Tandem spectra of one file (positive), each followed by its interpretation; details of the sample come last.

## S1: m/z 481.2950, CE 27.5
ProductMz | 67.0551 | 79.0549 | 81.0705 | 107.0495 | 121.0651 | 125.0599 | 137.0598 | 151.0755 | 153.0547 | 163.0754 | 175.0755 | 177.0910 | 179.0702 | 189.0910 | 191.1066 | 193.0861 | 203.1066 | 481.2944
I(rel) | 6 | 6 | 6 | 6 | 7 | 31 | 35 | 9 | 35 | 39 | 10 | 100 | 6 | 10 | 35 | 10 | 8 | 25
ion | C5H7+ | C6H7+ | C6H9+ | C7H7O+ | C8H9O+ | C7H9O2+ | C8H9O2+ | C9H11O2+ | C8H9O3+ | C10H11O2+ | C11H11O2+ | C11H13O2+ | C10H11O3+ | C12H13O2+ | C12H15O2+ | C11H13O3+ | C13H15O2+ | C30H41O5+ precursor
ID: Ion formula C30H41O5+; adduct and structure open.

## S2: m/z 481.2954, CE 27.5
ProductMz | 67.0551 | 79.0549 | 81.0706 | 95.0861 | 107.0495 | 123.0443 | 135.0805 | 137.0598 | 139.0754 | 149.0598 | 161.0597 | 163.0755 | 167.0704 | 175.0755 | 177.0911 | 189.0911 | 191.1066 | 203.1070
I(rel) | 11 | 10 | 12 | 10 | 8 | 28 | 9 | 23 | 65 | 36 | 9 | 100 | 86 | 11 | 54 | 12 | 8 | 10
ion | C5H7+ | C6H7+ | C6H9+ | C7H11+ | C7H7O+ | C7H7O2+ | C9H11O+ | C8H9O2+ | C8H11O2+ | C9H9O2+ | C10H9O2+ | C10H11O2+ | C9H11O3+ | C11H11O2+ | C11H13O2+ | C12H13O2+ | C12H15O2+ | C13H15O2+
ID: Level 4: C30H41O5+.

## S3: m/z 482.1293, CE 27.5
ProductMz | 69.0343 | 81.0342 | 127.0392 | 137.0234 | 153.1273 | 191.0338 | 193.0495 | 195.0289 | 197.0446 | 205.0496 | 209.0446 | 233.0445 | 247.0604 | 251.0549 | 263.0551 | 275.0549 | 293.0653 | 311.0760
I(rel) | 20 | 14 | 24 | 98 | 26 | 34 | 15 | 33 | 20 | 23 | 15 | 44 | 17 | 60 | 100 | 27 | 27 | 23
ion | C4H5O+ | C5H5O+ | C6H7O3+ | C7H5O3+ | C10H17O+ | C10H7O4+ | C10H9O4+ | C9H7O5+ | C9H9O5+ | C11H9O4+ | C10H9O5+ | C12H9O5+ | C13H11O5+ | C12H11O6+ | C13H11O6+ | C14H11O6+ | C14H13O7+ | C14H15O8+
ID: Likely formula C21H20O12 ([M+NH4]+, ion C21H24NO12+).

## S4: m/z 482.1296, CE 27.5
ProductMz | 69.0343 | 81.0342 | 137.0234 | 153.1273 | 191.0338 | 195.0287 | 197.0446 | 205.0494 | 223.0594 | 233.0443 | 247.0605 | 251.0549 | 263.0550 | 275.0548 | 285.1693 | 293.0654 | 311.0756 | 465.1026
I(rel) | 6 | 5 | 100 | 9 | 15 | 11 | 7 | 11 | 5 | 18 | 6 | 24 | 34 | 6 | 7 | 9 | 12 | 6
ion | C4H5O+ | C5H5O+ | C7H5O3+ | C10H17O+ | C10H7O4+ | C9H7O5+ | C9H9O5+ | C11H9O4+ | C11H11O5+ | C12H9O5+ | C13H11O5+ | C12H11O6+ | C13H11O6+ | C14H11O6+ | - | C14H13O7+ | C14H15O8+ | C21H21O12+ (loss of NH3)
ID: Likely formula C21H20O12 ([M+NH4]+, ion C21H24NO12+).

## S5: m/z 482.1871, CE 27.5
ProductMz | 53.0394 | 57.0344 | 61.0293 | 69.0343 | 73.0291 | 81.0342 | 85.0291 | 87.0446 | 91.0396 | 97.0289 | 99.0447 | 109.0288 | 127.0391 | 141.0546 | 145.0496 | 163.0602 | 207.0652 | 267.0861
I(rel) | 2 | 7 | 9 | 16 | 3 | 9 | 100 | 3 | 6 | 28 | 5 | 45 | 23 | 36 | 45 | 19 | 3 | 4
ion | - | C3H5O+ | C2H5O2+ | C4H5O+ | - | C5H5O+ | C4H5O2+ | - | C3H7O3+ | C5H5O2+ | C5H7O2+ | C6H5O2+ | C6H7O3+ | C7H9O3+ | C6H9O4+ | C6H11O5+ | - | -
ID: Likely formula C19H28O13 ([M+NH4]+, ion C19H32NO13+).

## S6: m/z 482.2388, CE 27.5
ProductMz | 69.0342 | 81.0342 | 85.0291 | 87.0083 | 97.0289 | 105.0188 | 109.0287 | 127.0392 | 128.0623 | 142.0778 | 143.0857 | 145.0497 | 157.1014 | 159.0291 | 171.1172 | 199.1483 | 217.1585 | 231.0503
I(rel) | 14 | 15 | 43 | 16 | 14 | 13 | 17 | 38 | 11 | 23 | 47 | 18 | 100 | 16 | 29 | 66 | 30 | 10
ion | C4H5O+ | C5H5O+ | C4H5O2+ | C3H3O3+ | C5H5O2+ | C3H5O4+ | C6H5O2+ | C6H7O3+ | C10H8+• | C11H10+• | C11H11+ | C6H9O4+ | C12H13+ | C6H7O5+ | C13H15+ | C15H19+ | C15H21O+ | C9H11O7+
ID: Likely formula C24H32O9 ([M+NH4]+, ion C24H36NO9+).

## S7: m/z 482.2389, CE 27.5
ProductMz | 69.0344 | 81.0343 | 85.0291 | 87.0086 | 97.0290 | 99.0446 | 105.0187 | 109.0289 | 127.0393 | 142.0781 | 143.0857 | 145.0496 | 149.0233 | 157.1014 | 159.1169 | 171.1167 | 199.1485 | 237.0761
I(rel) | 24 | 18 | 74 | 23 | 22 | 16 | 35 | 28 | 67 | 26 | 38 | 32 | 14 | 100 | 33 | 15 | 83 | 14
ion | C4H5O+ | C5H5O+ | C4H5O2+ | C3H3O3+ | C5H5O2+ | C5H7O2+ | C3H5O4+ | C6H5O2+ | C6H7O3+ | C11H10+• | C11H11+ | C6H9O4+ | C8H5O3+ | C12H13+ | C12H15+ | C13H15+ | C15H19+ | C12H13O5+
ID: Likely formula C24H32O9 ([M+NH4]+, ion C24H36NO9+).

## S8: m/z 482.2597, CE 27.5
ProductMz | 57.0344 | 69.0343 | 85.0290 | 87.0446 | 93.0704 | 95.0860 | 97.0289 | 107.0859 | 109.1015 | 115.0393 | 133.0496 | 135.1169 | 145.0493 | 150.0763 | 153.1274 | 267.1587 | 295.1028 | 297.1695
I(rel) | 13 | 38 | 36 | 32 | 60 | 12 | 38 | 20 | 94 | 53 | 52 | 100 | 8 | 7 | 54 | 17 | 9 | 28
ion | C3H5O+ | C4H5O+ | C4H5O2+ | C4H7O2+ | C7H9+ | C7H11+ | C5H5O2+ | C8H11+ | C8H13+ | C5H7O3+ | C5H9O4+ | C10H15+ | C6H9O4+ | C5H12NO4+ | C10H17O+ | - | C11H19O9+ | -
ID: Level 3: related to the [M+NH4]+ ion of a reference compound, CC(O)C=CC1C(C)CC(OC2OC(COC3OCC(O)(CO)C3O)C(O)C(O)C2O)CC1(C)C, with -C3H6 (-42.0470 Da). That gives C21H36O11 ([M+NH4]+). The formula is firmer than the structure.

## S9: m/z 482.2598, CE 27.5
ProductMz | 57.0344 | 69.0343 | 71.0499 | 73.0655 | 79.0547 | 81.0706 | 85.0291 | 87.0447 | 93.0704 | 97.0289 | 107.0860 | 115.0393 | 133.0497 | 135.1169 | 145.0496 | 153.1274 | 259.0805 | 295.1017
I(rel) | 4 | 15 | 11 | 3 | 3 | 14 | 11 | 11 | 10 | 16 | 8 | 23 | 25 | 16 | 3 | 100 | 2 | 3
ion | C3H5O+ | C4H5O+ | - | - | C6H7+ | C6H9+ | C4H5O2+ | C4H7O2+ | C7H9+ | C5H5O2+ | C8H11+ | C5H7O3+ | C5H9O4+ | C10H15+ | C6H9O4+ | C10H17O+ | C11H15O7+ | C11H19O9+
ID: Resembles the [M+NH4]+ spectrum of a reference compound (CC(O)C=CC1C(C)CC(OC2OC(COC3OCC(O)(CO)C3O)C(O)C(O)C2O)CC1(C)C, m/z 524.3065); the precursor differs by -C3H6. Likely C21H36O11, observed as [M+NH4]+. The formula is firmer than the structure.

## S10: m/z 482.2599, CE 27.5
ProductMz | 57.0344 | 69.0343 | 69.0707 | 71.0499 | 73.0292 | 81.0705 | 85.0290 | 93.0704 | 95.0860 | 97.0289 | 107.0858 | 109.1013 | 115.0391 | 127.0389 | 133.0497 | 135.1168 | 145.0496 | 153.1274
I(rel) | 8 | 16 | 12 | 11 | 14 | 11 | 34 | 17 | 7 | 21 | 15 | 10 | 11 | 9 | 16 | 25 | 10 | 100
ion | C3H5O+ | C4H5O+ | C5H9+ | C4H7O+ | C3H5O2+ | C6H9+ | C4H5O2+ | C7H9+ | C7H11+ | C5H5O2+ | C8H11+ | C8H13+ | C5H7O3+ | C6H7O3+ | C5H9O4+ | C10H15+ | C6H9O4+ | C10H17O+
ID: Likely formula C21H36O11 ([M+NH4]+, ion C21H40NO11+).

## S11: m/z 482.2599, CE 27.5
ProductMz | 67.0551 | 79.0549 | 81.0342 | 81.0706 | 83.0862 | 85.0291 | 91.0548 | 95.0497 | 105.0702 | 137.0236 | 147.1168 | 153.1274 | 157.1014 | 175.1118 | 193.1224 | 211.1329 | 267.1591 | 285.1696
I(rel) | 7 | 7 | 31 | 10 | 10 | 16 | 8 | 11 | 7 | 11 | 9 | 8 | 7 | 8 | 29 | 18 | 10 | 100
ion | C5H7+ | C6H7+ | C5H5O+ | C6H9+ | C6H11+ | C4H5O2+ | C7H7+ | C6H7O+ | C8H9+ | C7H5O3+ | C11H15+ | C10H17O+ | C12H13+ | C12H15O+ | C12H17O2+ | C12H19O3+ | - | C15H25O5+
ID: Likely formula C21H36O11 ([M+NH4]+, ion C21H40NO11+).

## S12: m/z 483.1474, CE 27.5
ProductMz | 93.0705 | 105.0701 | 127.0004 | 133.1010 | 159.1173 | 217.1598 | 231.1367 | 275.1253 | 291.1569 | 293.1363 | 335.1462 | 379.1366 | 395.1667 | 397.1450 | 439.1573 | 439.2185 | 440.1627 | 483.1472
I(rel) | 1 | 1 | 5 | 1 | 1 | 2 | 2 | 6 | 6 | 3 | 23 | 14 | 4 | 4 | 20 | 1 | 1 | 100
ion | C7H9+ | - | C3H4NaO4+ | C10H13+ | C12H15+ | C15H21O+ | - | C14H20NaO4+ | C15H24NaO4+ | C14H22NaO5+ | C16H24NaO6+ | C17H24NaO8+ | C18H28NaO8+ (loss of C2O4) | - | C19H28NaO10+ (loss of CO2) | - | - | C20H28NaO12+ precursor
ID: Likely formula C20H28O12 ([M+Na]+, ion C20H28NaO12+).

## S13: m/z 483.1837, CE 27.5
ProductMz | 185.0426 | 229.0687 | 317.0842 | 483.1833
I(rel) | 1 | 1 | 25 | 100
ion | - | - | C11H18NaO9+ | C21H32NaO11+ precursor
ID: Likely formula C21H32O11 ([M+Na]+, ion C21H32NaO11+).
Ranked candidates for C21H32O11 [M+Na]+: 0.16 C=C(C)C1CC=C(C(=O)OC2OC(COC3OCC(O)C(O)C3O)C(O)C(O)C2O)CC1; 0.04 CC1(C)C2CC=C(C(=O)OC3OC(COC4OCC(O)C(O)C4O)C(O)C(O)C3O)C1C2; 0.80 something else

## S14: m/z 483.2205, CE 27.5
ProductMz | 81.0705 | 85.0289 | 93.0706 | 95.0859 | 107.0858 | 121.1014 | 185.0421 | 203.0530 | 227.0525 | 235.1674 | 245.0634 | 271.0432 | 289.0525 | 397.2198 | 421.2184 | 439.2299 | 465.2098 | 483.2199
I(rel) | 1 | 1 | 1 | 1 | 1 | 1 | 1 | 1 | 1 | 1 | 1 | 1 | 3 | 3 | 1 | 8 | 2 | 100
ion | C6H9+ | C4H5O2+ | C7H9+ | C7H11+ | C8H11+ | C9H13+ | C6H10NaO5+ | C6H12NaO6+ | C8H12NaO6+ | C13H24NaO2+ | C8H14NaO7+ | C9H12NaO8+ | C9H14NaO9+ | C19H34NaO7+ (loss of C3H2O3) | - | C21H36NaO8+ (loss of CO2) | C22H34NaO9+ (loss of H2O) | C22H36NaO10+ precursor
ID: Likely formula C22H36O10 ([M+Na]+, ion C22H36NaO10+).

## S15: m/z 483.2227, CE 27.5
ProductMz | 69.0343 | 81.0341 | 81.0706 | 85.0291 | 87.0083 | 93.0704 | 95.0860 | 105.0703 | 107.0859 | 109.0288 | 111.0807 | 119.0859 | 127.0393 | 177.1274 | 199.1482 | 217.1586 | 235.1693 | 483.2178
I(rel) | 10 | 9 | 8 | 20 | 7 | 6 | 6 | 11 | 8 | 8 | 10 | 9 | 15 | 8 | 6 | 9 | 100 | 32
ion | C4H5O+ | C5H5O+ | C6H9+ | C4H5O2+ | C3H3O3+ | C7H9+ | C7H11+ | C8H9+ | C8H11+ | C6H5O2+ | C7H11O+ | C9H11+ | C6H7O3+ | C12H17O+ | C15H19+ | C15H21O+ | C15H23O2+ | C24H35O10+ precursor
ID: Likely formula C24H34O10 ([M+H]+, ion C24H35O10+).

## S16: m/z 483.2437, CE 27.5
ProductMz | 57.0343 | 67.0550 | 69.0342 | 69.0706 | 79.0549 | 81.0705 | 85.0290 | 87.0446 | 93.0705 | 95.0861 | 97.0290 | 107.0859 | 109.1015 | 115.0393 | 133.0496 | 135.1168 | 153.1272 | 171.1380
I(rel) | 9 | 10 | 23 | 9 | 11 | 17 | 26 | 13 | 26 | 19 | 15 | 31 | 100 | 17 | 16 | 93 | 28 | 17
ion | C3H5O+ | C5H7+ | C4H5O+ | C5H9+ | C6H7+ | C6H9+ | C4H5O2+ | C4H7O2+ | C7H9+ | C7H11+ | C5H5O2+ | C8H11+ | C8H13+ | C5H7O3+ | C5H9O4+ | C10H15+ | C10H17O+ | C10H19O2+
ID: Likely formula C21H38O12 ([M+H]+, ion C21H39O12+).

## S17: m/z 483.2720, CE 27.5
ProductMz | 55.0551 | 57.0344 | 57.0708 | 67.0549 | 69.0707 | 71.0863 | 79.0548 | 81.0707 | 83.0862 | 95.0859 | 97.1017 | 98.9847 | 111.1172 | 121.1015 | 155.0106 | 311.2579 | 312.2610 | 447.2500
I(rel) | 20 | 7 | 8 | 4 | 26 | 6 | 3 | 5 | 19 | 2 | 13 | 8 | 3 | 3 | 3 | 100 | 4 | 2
ion | C4H7+ | C3H5O+ | C4H9+ | - | C5H9+ | C5H11+ | - | C6H9+ | C6H11+ | - | C7H13+ | H4O4P+ | - | - | - | C19H35O3+ | - | -
ID: Likely formula C22H43O9P ([M+H]+, ion C22H44O9P+).

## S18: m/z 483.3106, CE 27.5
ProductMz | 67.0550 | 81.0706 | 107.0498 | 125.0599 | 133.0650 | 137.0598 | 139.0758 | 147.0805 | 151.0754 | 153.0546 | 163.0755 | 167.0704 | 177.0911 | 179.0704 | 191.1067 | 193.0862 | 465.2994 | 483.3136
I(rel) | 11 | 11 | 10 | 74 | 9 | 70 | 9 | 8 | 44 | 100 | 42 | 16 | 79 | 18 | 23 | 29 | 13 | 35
ion | C5H7+ | C6H9+ | C7H7O+ | C7H9O2+ | C9H9O+ | C8H9O2+ | C8H11O2+ | C10H11O+ | C9H11O2+ | C8H9O3+ | C10H11O2+ | C9H11O3+ | C11H13O2+ | C10H11O3+ | C12H15O2+ | C11H13O3+ | C30H41O4+ (loss of H2O) | C30H43O5+ precursor
ID: Ion formula C30H43O5+; adduct and structure open.

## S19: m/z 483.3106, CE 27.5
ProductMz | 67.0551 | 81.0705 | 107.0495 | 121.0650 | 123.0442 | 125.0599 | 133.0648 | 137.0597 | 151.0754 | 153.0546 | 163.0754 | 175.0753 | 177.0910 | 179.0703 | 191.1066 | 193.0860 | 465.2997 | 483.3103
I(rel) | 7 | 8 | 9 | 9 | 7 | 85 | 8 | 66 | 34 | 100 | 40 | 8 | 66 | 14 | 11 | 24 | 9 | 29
ion | C5H7+ | C6H9+ | C7H7O+ | C8H9O+ | C7H7O2+ | C7H9O2+ | C9H9O+ | C8H9O2+ | C9H11O2+ | C8H9O3+ | C10H11O2+ | C11H11O2+ | C11H13O2+ | C10H11O3+ | C12H15O2+ | C11H13O3+ | C30H41O4+ (loss of H2O) | C30H43O5+ precursor
ID: Ion formula C30H43O5+; adduct and structure open.

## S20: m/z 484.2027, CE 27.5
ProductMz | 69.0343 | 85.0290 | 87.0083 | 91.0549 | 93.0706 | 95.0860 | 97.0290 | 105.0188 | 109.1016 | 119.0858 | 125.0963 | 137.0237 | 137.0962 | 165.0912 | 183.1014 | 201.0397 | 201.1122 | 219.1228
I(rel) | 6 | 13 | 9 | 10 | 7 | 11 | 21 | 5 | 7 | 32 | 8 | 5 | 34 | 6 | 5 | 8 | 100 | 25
ion | C4H5O+ | C4H5O2+ | C3H3O3+ | C7H7+ | C7H9+ | C7H11+ | C5H5O2+ | C3H5O4+ | C8H13+ | C9H11+ | C8H13O+ | C7H5O3+ | C9H13O+ | C10H13O2+ | C10H15O3+ | C8H9O6+ | C10H17O4+ | C10H19O5+
ID: Ion formula probably C19H34NO13+.

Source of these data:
Source given for the study: Ardisia japonica
MS platform: Q Exactive
Title: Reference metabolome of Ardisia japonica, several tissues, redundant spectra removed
